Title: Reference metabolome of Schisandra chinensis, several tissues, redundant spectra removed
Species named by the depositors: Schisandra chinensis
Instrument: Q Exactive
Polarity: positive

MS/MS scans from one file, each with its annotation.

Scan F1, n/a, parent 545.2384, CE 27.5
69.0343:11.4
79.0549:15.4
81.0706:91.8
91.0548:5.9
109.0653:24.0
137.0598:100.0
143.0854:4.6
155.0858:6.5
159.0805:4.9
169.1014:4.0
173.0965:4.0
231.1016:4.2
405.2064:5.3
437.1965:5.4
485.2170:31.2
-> C29H37O10+; most likely C29H36O10 as [M+H]+. No structure assigned. Confidence 0.92.
Peak assignments: 69.0343 C4H5O+; 79.0549 C6H7+; 81.0706 C6H9+; 91.0548 C7H7+; 109.0653 C7H9O+; 137.0598 C8H9O2+; 143.0854 C11H11+; 155.0858 C12H11+; 159.0805 C11H11O+; 169.1014 C13H13+; 173.0965 C12H13O+; 231.1016 C14H15O3+; 405.2064 C26H29O4+; 437.1965 C26H29O6+; 485.2170 C27H33O8+

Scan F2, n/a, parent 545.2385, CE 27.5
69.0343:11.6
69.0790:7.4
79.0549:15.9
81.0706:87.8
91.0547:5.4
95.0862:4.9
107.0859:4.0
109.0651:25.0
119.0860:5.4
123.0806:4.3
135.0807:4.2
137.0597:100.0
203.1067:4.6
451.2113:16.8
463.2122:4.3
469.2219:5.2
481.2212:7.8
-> C29H37O10+; most likely C29H36O10 as [M+H]+. No structure assigned. Confidence 0.93.
Peak assignments: 69.0343 C4H5O+; 79.0549 C6H7+; 81.0706 C6H9+; 91.0547 C7H7+; 95.0862 C7H11+; 107.0859 C8H11+; 109.0651 C7H9O+; 119.0860 C9H11+; 123.0806 C8H11O+; 135.0807 C9H11O+; 137.0597 C8H9O2+; 203.1067 C13H15O2+; 451.2113 C27H31O6+; 463.2122 C28H31O6+; 469.2219 C27H33O7+

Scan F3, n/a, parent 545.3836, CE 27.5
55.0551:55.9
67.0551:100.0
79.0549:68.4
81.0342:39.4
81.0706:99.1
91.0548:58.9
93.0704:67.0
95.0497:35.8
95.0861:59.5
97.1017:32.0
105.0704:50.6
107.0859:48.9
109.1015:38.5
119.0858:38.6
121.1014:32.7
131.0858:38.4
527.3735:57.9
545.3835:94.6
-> Composition C33H53O6+; not identified further. Confidence 0.94.
Peak assignments: 55.0551 C4H7+; 67.0551 C5H7+; 79.0549 C6H7+; 81.0342 C5H5O+; 81.0706 C6H9+; 91.0548 C7H7+; 93.0704 C7H9+; 95.0497 C6H7O+; 95.0861 C7H11+; 97.1017 C7H13+; 105.0704 C8H9+; 107.0859 C8H11+; 109.1015 C8H13+; 119.0858 C9H11+; 121.1014 C9H13+; 131.0858 C10H11+; 527.3735 C33H51O5+; 545.3835 precursor

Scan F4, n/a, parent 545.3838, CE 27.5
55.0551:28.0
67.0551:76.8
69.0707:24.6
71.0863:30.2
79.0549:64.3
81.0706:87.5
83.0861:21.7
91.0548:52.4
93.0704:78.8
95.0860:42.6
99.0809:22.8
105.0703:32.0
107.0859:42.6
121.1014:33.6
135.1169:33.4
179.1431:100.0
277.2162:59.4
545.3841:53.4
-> Composition C33H53O6+; not identified further. Confidence 0.91.
Peak assignments: 55.0551 C4H7+; 67.0551 C5H7+; 69.0707 C5H9+; 71.0863 C5H11+; 79.0549 C6H7+; 81.0706 C6H9+; 83.0861 C6H11+; 91.0548 C7H7+; 93.0704 C7H9+; 95.0860 C7H11+; 99.0809 C6H11O+; 105.0703 C8H9+; 107.0859 C8H11+; 121.1014 C9H13+; 135.1169 C10H15+; 179.1431 C12H19O+; 277.2162 C18H29O2+; 545.3841 precursor

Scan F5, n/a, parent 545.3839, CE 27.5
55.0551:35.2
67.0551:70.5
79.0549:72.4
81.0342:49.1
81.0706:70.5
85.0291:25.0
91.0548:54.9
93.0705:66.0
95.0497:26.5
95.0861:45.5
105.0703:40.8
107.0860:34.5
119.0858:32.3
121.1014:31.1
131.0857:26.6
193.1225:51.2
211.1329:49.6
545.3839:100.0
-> Composition C33H53O6+; not identified further. Confidence 0.94.
Peak assignments: 55.0551 C4H7+; 67.0551 C5H7+; 79.0549 C6H7+; 81.0342 C5H5O+; 81.0706 C6H9+; 85.0291 C4H5O2+; 91.0548 C7H7+; 93.0705 C7H9+; 95.0497 C6H7O+; 95.0861 C7H11+; 105.0703 C8H9+; 107.0860 C8H11+; 119.0858 C9H11+; 121.1014 C9H13+; 131.0857 C10H11+; 193.1225 C12H17O2+; 211.1329 C12H19O3+; 545.3839 precursor

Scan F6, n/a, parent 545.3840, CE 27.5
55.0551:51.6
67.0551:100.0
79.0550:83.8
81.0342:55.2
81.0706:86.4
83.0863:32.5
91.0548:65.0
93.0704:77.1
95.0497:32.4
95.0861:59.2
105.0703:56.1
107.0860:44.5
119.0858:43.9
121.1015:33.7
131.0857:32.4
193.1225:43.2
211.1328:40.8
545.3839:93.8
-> Composition C33H53O6+; not identified further. Confidence 0.94.
Peak assignments: 55.0551 C4H7+; 67.0551 C5H7+; 79.0550 C6H7+; 81.0342 C5H5O+; 81.0706 C6H9+; 83.0863 C6H11+; 91.0548 C7H7+; 93.0704 C7H9+; 95.0497 C6H7O+; 95.0861 C7H11+; 105.0703 C8H9+; 107.0860 C8H11+; 119.0858 C9H11+; 121.1015 C9H13+; 131.0857 C10H11+; 193.1225 C12H17O2+; 211.1328 C12H19O3+; 545.3839 precursor

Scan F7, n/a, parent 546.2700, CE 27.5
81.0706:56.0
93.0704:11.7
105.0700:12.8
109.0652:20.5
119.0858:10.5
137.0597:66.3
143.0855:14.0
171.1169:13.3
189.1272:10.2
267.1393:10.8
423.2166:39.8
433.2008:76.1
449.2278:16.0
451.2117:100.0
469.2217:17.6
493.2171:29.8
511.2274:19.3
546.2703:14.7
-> C29H40NO9+; most likely C29H36O9 as [M+NH4]+. No structure assigned. Confidence 0.99.
Possible structures for C29H36O9 [M+NH4]+ (probability): CC1=CC(=CC(C)C2C3C4(O)OC5(CCC23C)CC23OC(=O)CC2OC(C)(CO)C3CCC5C4=O)OC1=O: 19%; Schintrilactone B, CC1=CC(=CC(C)C(=O)C2(C)CC(=O)OC3C4CCC5C(C)(C)OC6CC(=O)OC65CC4(O)CC32)OC1=O: 6%; CC1=CC(=CC(C)C23OC(=O)CC2(C)C2CC4(O)CC56OC(=O)CC5OC(C)(C)C6CCC4C2O3)OC1=O (in silico): 4%; none of these: 71%
Peak assignments: 81.0706 C6H9+; 93.0704 C7H9+; 105.0700 C8H9+; 109.0652 C7H9O+; 119.0858 C9H11+; 137.0597 C8H9O2+; 143.0855 C11H11+; 171.1169 C13H15+; 189.1272 C13H17O+; 267.1393 C18H19O2+; 423.2166 C26H31O5+; 433.2008 C27H29O5+; 451.2117 C27H31O6+; 469.2217 C27H33O7+; 546.2703 precursor

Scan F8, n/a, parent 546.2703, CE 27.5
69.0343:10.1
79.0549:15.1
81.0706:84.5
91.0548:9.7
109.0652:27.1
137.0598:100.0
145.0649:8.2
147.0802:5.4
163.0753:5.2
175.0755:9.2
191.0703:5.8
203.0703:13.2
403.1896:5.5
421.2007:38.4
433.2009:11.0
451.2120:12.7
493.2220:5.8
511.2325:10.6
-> C29H40NO9+; most likely C29H36O9 as [M+NH4]+. No structure assigned. Confidence 0.97.
Peak assignments: 69.0343 C4H5O+; 79.0549 C6H7+; 81.0706 C6H9+; 91.0548 C7H7+; 109.0652 C7H9O+; 137.0598 C8H9O2+; 145.0649 C10H9O+; 147.0802 C10H11O+; 163.0753 C10H11O2+; 175.0755 C11H11O2+; 191.0703 C11H11O3+; 203.0703 C12H11O3+; 421.2007 C26H29O5+; 433.2009 C27H29O5+; 451.2120 C27H31O6+; 493.2220 C29H33O7+; 511.2325 C29H35O8+

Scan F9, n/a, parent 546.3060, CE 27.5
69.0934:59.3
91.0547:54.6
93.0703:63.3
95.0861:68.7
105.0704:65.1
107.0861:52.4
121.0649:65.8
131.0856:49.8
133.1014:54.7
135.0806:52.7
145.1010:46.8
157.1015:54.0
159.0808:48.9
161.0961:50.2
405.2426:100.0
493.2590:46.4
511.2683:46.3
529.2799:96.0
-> C30H44NO8+; most likely C30H40O8 as [M+NH4]+. No structure assigned. Confidence 0.99.
Peak assignments: 91.0547 C7H7+; 93.0703 C7H9+; 95.0861 C7H11+; 105.0704 C8H9+; 107.0861 C8H11+; 121.0649 C8H9O+; 131.0856 C10H11+; 133.1014 C10H13+; 135.0806 C9H11O+; 145.1010 C11H13+; 157.1015 C12H13+; 159.0808 C11H11O+; 161.0961 C11H13O+; 405.2426 C27H33O3+; 493.2590 C30H37O6+; 511.2683 C30H39O7+; 529.2799 C30H41O8+

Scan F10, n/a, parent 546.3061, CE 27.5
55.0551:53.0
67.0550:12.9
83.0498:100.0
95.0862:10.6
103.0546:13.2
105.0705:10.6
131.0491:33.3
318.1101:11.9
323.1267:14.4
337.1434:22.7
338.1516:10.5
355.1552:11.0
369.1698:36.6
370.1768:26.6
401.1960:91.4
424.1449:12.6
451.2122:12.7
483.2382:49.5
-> Composition C30H44NO8+; not identified further. Confidence 0.91.
Peak assignments: 55.0551 C4H7+; 67.0550 C5H7+; 83.0498 C5H7O+; 95.0862 C7H11+; 103.0546 C8H7+; 105.0705 C8H9+; 131.0491 C9H7O+; 318.1101 C17H18O6+•; 338.1516 C21H22O4+•; 355.1552 C21H23O5+; 369.1698 C22H25O5+; 401.1960 C23H29O6+; 451.2122 C27H31O6+; 483.2382 C28H35O7+

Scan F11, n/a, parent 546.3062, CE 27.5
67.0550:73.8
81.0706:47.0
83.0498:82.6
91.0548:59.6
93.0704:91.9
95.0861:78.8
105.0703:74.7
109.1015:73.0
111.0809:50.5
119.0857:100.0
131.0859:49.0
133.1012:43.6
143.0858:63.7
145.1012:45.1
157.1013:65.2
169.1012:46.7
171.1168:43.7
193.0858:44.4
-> C30H44NO8+; most likely C30H40O8 as [M+NH4]+. No structure assigned. Confidence 0.99.
Peak assignments: 67.0550 C5H7+; 81.0706 C6H9+; 83.0498 C5H7O+; 91.0548 C7H7+; 93.0704 C7H9+; 95.0861 C7H11+; 105.0703 C8H9+; 109.1015 C8H13+; 111.0809 C7H11O+; 119.0857 C9H11+; 131.0859 C10H11+; 133.1012 C10H13+; 143.0858 C11H11+; 145.1012 C11H13+; 157.1013 C12H13+; 169.1012 C13H13+; 171.1168 C13H15+; 193.0858 C11H13O3+

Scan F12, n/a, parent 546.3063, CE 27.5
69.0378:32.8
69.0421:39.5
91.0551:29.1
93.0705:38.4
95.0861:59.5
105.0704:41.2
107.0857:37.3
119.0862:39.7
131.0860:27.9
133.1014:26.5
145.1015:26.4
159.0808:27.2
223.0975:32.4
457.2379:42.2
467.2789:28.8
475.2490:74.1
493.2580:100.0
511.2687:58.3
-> C30H44NO8+; most likely C30H40O8 as [M+NH4]+. No structure assigned. Confidence 0.99.
Peak assignments: 91.0551 C7H7+; 93.0705 C7H9+; 95.0861 C7H11+; 105.0704 C8H9+; 107.0857 C8H11+; 119.0862 C9H11+; 131.0860 C10H11+; 133.1014 C10H13+; 145.1015 C11H13+; 159.0808 C11H11O+; 223.0975 C12H15O4+; 457.2379 C30H33O4+; 467.2789 C29H39O5+; 475.2490 C30H35O5+; 493.2580 C30H37O6+; 511.2687 C30H39O7+

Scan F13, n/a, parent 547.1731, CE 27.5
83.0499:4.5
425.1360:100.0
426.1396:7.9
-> No annotation.

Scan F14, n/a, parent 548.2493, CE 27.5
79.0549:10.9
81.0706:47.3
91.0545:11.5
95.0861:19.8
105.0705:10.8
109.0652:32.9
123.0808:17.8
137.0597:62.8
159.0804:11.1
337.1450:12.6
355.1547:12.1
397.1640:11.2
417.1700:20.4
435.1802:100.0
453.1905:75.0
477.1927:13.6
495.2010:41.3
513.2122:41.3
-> C28H38NO10+; most likely C28H34O10 as [M+NH4]+. No structure assigned. Confidence 1.00.
Peak assignments: 79.0549 C6H7+; 81.0706 C6H9+; 91.0545 C7H7+; 95.0861 C7H11+; 105.0705 C8H9+; 109.0652 C7H9O+; 123.0808 C8H11O+; 137.0597 C8H9O2+; 159.0804 C11H11O+; 337.1450 C21H21O4+; 355.1547 C21H23O5+; 397.1640 C23H25O6+; 417.1700 C26H25O5+; 435.1802 C26H27O6+; 453.1905 C26H29O7+; 477.1927 C28H29O7+; 495.2010 C28H31O8+; 513.2122 C28H33O9+

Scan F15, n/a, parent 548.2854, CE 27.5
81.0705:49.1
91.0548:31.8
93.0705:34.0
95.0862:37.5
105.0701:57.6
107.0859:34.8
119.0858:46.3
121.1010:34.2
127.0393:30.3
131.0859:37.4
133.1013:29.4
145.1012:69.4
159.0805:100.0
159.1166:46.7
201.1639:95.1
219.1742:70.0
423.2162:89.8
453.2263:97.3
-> C29H42NO9+; most likely C29H38O9 as [M+NH4]+. No structure assigned. Confidence 0.95.
Peak assignments: 81.0705 C6H9+; 91.0548 C7H7+; 93.0705 C7H9+; 95.0862 C7H11+; 105.0701 C8H9+; 107.0859 C8H11+; 119.0858 C9H11+; 121.1010 C9H13+; 127.0393 C6H7O3+; 131.0859 C10H11+; 133.1013 C10H13+; 145.1012 C11H13+; 159.0805 C11H11O+; 159.1166 C12H15+; 201.1639 C15H21+; 219.1742 C15H23O+; 423.2162 C26H31O5+

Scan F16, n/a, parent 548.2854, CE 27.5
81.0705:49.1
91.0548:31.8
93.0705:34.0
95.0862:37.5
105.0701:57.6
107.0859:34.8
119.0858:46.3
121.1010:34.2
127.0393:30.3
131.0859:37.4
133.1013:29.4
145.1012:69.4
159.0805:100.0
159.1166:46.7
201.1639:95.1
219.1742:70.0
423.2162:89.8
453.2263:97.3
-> C29H42NO9+; most likely C29H38O9 as [M+NH4]+. No structure assigned. Confidence 0.95.
Peak assignments: 81.0705 C6H9+; 91.0548 C7H7+; 93.0705 C7H9+; 95.0862 C7H11+; 105.0701 C8H9+; 107.0859 C8H11+; 119.0858 C9H11+; 121.1010 C9H13+; 127.0393 C6H7O3+; 131.0859 C10H11+; 133.1013 C10H13+; 145.1012 C11H13+; 159.0805 C11H11O+; 159.1166 C12H15+; 201.1639 C15H21+; 219.1742 C15H23O+; 423.2162 C26H31O5+

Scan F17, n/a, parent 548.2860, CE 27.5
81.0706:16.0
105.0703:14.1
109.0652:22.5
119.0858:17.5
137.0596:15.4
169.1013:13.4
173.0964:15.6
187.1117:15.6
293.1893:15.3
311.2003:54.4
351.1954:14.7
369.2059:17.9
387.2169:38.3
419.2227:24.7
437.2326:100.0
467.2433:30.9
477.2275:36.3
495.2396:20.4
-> C29H42NO9+; most likely C29H38O9 as [M+NH4]+. No structure assigned. Confidence 0.99.
Peak assignments: 81.0706 C6H9+; 105.0703 C8H9+; 109.0652 C7H9O+; 119.0858 C9H11+; 137.0596 C8H9O2+; 169.1013 C13H13+; 173.0964 C12H13O+; 187.1117 C13H15O+; 311.2003 C21H27O2+; 351.1954 C23H27O3+; 369.2059 C23H29O4+; 387.2169 C23H31O5+; 419.2227 C27H31O4+; 437.2326 C27H33O5+; 467.2433 C28H35O6+; 477.2275 C29H33O6+; 495.2396 C29H35O7+

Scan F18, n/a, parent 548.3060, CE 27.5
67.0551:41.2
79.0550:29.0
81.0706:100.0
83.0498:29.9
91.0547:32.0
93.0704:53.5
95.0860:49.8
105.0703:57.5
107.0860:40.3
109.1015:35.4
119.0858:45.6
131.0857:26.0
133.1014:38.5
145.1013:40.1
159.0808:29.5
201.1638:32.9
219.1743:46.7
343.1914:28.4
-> C26H46NO11+; most likely C26H42O11 as [M+NH4]+. No structure assigned. Confidence 0.94.
Peak assignments: 67.0551 C5H7+; 79.0550 C6H7+; 81.0706 C6H9+; 83.0498 C5H7O+; 91.0547 C7H7+; 93.0704 C7H9+; 95.0860 C7H11+; 105.0703 C8H9+; 107.0860 C8H11+; 109.1015 C8H13+; 119.0858 C9H11+; 131.0857 C10H11+; 133.1014 C10H13+; 145.1013 C11H13+; 159.0808 C11H11O+; 201.1638 C15H21+; 219.1743 C15H23O+

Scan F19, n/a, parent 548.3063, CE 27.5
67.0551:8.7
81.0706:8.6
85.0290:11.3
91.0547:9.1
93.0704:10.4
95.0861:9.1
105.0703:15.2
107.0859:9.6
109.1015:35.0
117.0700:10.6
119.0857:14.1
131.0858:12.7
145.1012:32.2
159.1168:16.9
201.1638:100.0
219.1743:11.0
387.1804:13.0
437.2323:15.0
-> C26H46NO11+; most likely C26H42O11 as [M+NH4]+. No structure assigned. Confidence 0.98.
Peak assignments: 67.0551 C5H7+; 81.0706 C6H9+; 85.0290 C4H5O2+; 91.0547 C7H7+; 93.0704 C7H9+; 95.0861 C7H11+; 105.0703 C8H9+; 107.0859 C8H11+; 109.1015 C8H13+; 117.0700 C9H9+; 119.0857 C9H11+; 131.0858 C10H11+; 145.1012 C11H13+; 159.1168 C12H15+; 201.1638 C15H21+; 219.1743 C15H23O+

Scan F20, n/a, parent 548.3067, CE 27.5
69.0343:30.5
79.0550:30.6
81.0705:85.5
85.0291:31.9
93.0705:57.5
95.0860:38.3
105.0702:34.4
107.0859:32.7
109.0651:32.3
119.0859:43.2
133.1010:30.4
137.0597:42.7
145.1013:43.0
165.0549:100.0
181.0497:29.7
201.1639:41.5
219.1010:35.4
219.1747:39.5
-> Composition C26H46NO11+; not identified further. Confidence 0.90.
Peak assignments: 69.0343 C4H5O+; 79.0550 C6H7+; 81.0705 C6H9+; 85.0291 C4H5O2+; 93.0705 C7H9+; 95.0860 C7H11+; 105.0702 C8H9+; 107.0859 C8H11+; 109.0651 C7H9O+; 119.0859 C9H11+; 133.1010 C10H13+; 137.0597 C8H9O2+; 145.1013 C11H13+; 165.0549 C9H9O3+; 181.0497 C9H9O4+; 201.1639 C15H21+; 219.1010 C13H15O3+; 219.1747 C15H23O+

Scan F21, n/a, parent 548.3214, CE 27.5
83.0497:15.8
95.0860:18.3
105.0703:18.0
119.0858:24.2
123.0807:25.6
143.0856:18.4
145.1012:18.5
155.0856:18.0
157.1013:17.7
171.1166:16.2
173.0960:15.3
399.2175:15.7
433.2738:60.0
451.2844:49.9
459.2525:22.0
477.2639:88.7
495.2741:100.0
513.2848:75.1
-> C30H46NO8+; most likely C30H42O8 as [M+NH4]+. No structure assigned. Confidence 0.99.
Peak assignments: 83.0497 C5H7O+; 95.0860 C7H11+; 105.0703 C8H9+; 119.0858 C9H11+; 123.0807 C8H11O+; 143.0856 C11H11+; 145.1012 C11H13+; 155.0856 C12H11+; 157.1013 C12H13+; 171.1166 C13H15+; 173.0960 C12H13O+; 399.2175 C24H31O5+; 433.2738 C29H37O3+; 451.2844 C29H39O4+; 459.2525 C30H35O4+; 477.2639 C30H37O5+; 495.2741 C30H39O6+; 513.2848 C30H41O7+

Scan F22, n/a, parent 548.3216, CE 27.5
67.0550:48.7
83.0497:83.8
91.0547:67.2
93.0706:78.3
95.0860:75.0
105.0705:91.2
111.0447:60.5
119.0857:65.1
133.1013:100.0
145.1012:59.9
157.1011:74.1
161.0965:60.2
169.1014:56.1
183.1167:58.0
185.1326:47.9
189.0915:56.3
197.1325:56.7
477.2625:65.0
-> C30H46NO8+; most likely C30H42O8 as [M+NH4]+. No structure assigned. Confidence 0.98.
Peak assignments: 67.0550 C5H7+; 83.0497 C5H7O+; 91.0547 C7H7+; 93.0706 C7H9+; 95.0860 C7H11+; 105.0705 C8H9+; 111.0447 C6H7O2+; 119.0857 C9H11+; 133.1013 C10H13+; 145.1012 C11H13+; 157.1011 C12H13+; 161.0965 C11H13O+; 169.1014 C13H13+; 183.1167 C14H15+; 185.1326 C14H17+; 189.0915 C12H13O2+; 197.1325 C15H17+

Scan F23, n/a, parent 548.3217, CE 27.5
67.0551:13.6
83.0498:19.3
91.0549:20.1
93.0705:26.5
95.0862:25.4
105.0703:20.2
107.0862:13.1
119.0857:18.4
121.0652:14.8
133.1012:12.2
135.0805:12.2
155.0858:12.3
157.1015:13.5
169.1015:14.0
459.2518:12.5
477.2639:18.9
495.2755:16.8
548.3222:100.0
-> C30H46NO8+; most likely C30H42O8 as [M+NH4]+. No structure assigned. Confidence 0.96.
Peak assignments: 67.0551 C5H7+; 83.0498 C5H7O+; 91.0549 C7H7+; 93.0705 C7H9+; 95.0862 C7H11+; 105.0703 C8H9+; 107.0862 C8H11+; 119.0857 C9H11+; 121.0652 C8H9O+; 133.1012 C10H13+; 135.0805 C9H11O+; 155.0858 C12H11+; 157.1015 C12H13+; 169.1015 C13H13+; 477.2639 C30H37O5+; 495.2755 C30H39O6+; 548.3222 precursor

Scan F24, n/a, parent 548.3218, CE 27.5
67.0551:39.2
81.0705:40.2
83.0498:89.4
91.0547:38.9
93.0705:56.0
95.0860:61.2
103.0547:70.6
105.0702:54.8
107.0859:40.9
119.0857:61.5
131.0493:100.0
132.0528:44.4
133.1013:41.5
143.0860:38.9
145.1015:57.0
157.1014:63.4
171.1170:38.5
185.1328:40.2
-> C30H46NO8+; most likely C30H42O8 as [M+NH4]+. No structure assigned. Confidence 0.97.
Peak assignments: 67.0551 C5H7+; 81.0705 C6H9+; 83.0498 C5H7O+; 91.0547 C7H7+; 93.0705 C7H9+; 95.0860 C7H11+; 103.0547 C8H7+; 105.0702 C8H9+; 107.0859 C8H11+; 119.0857 C9H11+; 131.0493 C9H7O+; 133.1013 C10H13+; 143.0860 C11H11+; 145.1015 C11H13+; 157.1014 C12H13+; 171.1170 C13H15+; 185.1328 C14H17+

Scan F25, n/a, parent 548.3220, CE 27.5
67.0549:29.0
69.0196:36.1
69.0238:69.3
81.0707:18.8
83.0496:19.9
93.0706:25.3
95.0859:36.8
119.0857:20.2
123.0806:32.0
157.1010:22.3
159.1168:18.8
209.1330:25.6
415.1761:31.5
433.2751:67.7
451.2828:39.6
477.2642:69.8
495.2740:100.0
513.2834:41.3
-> C30H46NO8+; most likely C30H42O8 as [M+NH4]+. No structure assigned. Confidence 0.98.
Peak assignments: 67.0549 C5H7+; 81.0707 C6H9+; 83.0496 C5H7O+; 93.0706 C7H9+; 95.0859 C7H11+; 119.0857 C9H11+; 123.0806 C8H11O+; 157.1010 C12H13+; 159.1168 C12H15+; 209.1330 C16H17+; 433.2751 C29H37O3+; 477.2642 C30H37O5+; 495.2740 C30H39O6+

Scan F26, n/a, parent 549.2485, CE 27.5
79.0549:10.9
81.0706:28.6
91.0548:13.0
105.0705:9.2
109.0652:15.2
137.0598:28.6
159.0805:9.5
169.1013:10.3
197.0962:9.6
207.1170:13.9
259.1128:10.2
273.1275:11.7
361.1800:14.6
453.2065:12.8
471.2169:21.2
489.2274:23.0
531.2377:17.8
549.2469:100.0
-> Composition C32H37O8+; not identified further. Confidence 0.93.
Peak assignments: 79.0549 C6H7+; 81.0706 C6H9+; 91.0548 C7H7+; 105.0705 C8H9+; 109.0652 C7H9O+; 137.0598 C8H9O2+; 159.0805 C11H11O+; 169.1013 C13H13+; 197.0962 C14H13O+; 207.1170 C16H15+; 259.1128 C19H15O+; 273.1275 C20H17O+; 361.1800 C24H25O3+; 453.2065 C30H29O4+; 471.2169 C30H31O5+; 489.2274 C30H33O6+; 531.2377 C32H35O7+; 549.2469 precursor

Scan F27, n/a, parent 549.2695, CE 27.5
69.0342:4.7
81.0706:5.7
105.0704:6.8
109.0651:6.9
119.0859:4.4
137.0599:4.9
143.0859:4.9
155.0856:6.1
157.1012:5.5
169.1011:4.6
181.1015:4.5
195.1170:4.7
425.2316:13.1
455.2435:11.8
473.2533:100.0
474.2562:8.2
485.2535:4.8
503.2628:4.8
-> Composition C29H41O10+; not identified further. Confidence 0.99.
Peak assignments: 69.0342 C4H5O+; 81.0706 C6H9+; 105.0704 C8H9+; 109.0651 C7H9O+; 119.0859 C9H11+; 137.0599 C8H9O2+; 143.0859 C11H11+; 155.0856 C12H11+; 157.1012 C12H13+; 169.1011 C13H13+; 181.1015 C14H13+; 195.1170 C15H15+; 425.2316 C26H33O5+; 455.2435 C27H35O6+; 473.2533 C27H37O7+; 485.2535 C28H37O7+

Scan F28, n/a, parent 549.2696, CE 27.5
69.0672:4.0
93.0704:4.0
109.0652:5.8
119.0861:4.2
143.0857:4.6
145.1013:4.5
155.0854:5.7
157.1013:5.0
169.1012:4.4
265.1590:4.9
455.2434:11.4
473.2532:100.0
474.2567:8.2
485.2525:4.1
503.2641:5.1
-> Composition C29H41O10+; not identified further. Confidence 0.99.
Peak assignments: 93.0704 C7H9+; 109.0652 C7H9O+; 119.0861 C9H11+; 143.0857 C11H11+; 145.1013 C11H13+; 155.0854 C12H11+; 157.1013 C12H13+; 169.1012 C13H13+; 265.1590 C19H21O+; 455.2434 C27H35O6+; 473.2532 C27H37O7+; 503.2641 C28H39O8+

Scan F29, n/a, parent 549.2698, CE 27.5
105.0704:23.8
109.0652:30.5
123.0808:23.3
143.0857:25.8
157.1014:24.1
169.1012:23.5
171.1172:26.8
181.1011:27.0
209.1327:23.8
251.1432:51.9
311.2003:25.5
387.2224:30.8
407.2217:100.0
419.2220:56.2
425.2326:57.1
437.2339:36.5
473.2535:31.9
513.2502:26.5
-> Composition C29H41O10+; not identified further. Confidence 1.00.
Peak assignments: 105.0704 C8H9+; 109.0652 C7H9O+; 123.0808 C8H11O+; 143.0857 C11H11+; 157.1014 C12H13+; 169.1012 C13H13+; 171.1172 C13H15+; 181.1011 C14H13+; 209.1327 C16H17+; 251.1432 C18H19O+; 311.2003 C21H27O2+; 407.2217 C26H31O4+; 419.2220 C27H31O4+; 425.2326 C26H33O5+; 437.2339 C27H33O5+; 473.2535 C27H37O7+; 513.2502 C29H37O8+
